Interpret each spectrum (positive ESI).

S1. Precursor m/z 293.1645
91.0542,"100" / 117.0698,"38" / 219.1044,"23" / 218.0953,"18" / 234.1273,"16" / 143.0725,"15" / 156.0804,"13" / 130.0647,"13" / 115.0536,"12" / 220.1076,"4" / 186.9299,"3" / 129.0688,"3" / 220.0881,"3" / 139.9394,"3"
Ion formula C19H21N2O+; adduct and structure open. Likely class: Indoles and derivatives.
Assigned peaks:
234.1273 C17H16N+ (C2H5NO lost)
219.1044 C16H13N+•
156.0804 C11H10N+
143.0725 C10H9N+•
130.0647 C9H8N+
117.0698 C9H9+
115.0536 C9H7+
91.0542 C7H7+

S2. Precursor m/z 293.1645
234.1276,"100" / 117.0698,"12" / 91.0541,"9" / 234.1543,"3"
Ion formula C19H21N2O+; adduct and structure open. Likely class: Indoles and derivatives.
Assigned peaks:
234.1276 C17H16N+ (C2H5NO lost)
117.0698 C9H9+
91.0541 C7H7+

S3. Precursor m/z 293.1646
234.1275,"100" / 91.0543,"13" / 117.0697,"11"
Ion formula C19H21N2O+; adduct and structure open. Likely class: Indoles and derivatives.
Assigned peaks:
234.1275 C17H16N+ (C2H5NO lost)
117.0697 C9H9+
91.0543 C7H7+

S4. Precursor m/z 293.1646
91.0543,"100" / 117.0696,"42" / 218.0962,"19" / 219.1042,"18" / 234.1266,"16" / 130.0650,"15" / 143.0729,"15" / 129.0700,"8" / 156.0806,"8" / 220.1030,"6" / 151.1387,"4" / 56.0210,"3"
Ion formula C19H21N2O+; adduct and structure open. Likely class: Indoles and derivatives.
Assigned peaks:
219.1042 C16H13N+•
218.0962 C16H12N+ (C3H9NO lost)
156.0806 C11H10N+
143.0729 C10H9N+•
130.0650 C9H8N+
129.0700 C10H9+
117.0696 C9H9+
91.0543 C7H7+

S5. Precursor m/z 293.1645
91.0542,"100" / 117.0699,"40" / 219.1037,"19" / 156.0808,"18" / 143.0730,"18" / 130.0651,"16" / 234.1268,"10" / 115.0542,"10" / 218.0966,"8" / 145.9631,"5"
Ion formula C19H21N2O+; adduct and structure open. Likely class: Indoles and derivatives.
Assigned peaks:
234.1268 C17H16N+ (C2H5NO lost)
219.1037 C16H13N+•
218.0966 C16H12N+ (C3H9NO lost)
156.0808 C11H10N+
143.0730 C10H9N+•
130.0651 C9H8N+
117.0699 C9H9+
115.0542 C9H7+
91.0542 C7H7+

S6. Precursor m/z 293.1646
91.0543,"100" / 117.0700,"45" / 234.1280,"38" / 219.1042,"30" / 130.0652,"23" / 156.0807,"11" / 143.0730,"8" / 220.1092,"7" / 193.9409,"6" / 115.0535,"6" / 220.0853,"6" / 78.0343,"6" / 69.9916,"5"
Ion formula C19H21N2O+; adduct and structure open. Likely class: Indoles and derivatives.
Assigned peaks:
234.1280 C17H16N+ (C2H5NO lost)
219.1042 C16H13N+•
156.0807 C11H10N+
130.0652 C9H8N+
117.0700 C9H9+
115.0535 C9H7+
91.0543 C7H7+
78.0343 C5H4N+

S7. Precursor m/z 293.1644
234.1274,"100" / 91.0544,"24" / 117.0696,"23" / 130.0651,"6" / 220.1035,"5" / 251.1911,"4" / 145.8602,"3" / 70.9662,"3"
Ion formula C19H21N2O+; adduct and structure open. Likely class: Indoles and derivatives.
Assigned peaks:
234.1274 C17H16N+ (C2H5NO lost)
130.0651 C9H8N+
117.0696 C9H9+
91.0544 C7H7+

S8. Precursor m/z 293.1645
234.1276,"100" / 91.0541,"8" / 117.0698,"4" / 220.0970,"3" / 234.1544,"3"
Ion formula C19H21N2O+; adduct and structure open. Likely class: Indoles and derivatives.
Assigned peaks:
234.1276 C17H16N+ (C2H5NO lost)
117.0698 C9H9+
91.0541 C7H7+

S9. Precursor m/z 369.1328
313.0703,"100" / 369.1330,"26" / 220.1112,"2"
Ion formula C21H21O6+; adduct and structure open.
Chance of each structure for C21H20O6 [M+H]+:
7-O-Methylluteone, COc1cc2occ(-c3ccc(O)cc3O)c(=O)c2c(O)c1CC=C(C)C, p=11%
Glycycoumarin, COc1c(CC=C(C)C)c(O)cc2oc(=O)c(-c3ccc(O)cc3O)cc12, p=6%
none of these, p=83%
Assigned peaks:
369.1330 C21H21O6+ precursor
313.0703 C17H13O6+ (C4H8 lost)

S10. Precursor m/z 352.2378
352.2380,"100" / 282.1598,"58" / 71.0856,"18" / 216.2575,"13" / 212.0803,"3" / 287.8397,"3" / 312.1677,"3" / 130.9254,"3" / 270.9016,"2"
Best structure, with high confidence: CCC(C)(C)c1cc(-n2nc3ccccc3n2)c(O)c(C(C)(C)CC)c1 (C22H29N3O, [M+H]+). Likely class: Azoles.
Chance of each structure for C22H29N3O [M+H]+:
CCC(C)(C)c1cc(-n2nc3ccccc3n2)c(O)c(C(C)(C)CC)c1, p=91%
none of these, p=9%
Assigned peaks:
352.2380 C22H30N3O+ precursor
282.1598 C17H20N3O+ (C5H10 lost)
71.0856 C5H11+ (*C(C)(C)CC)
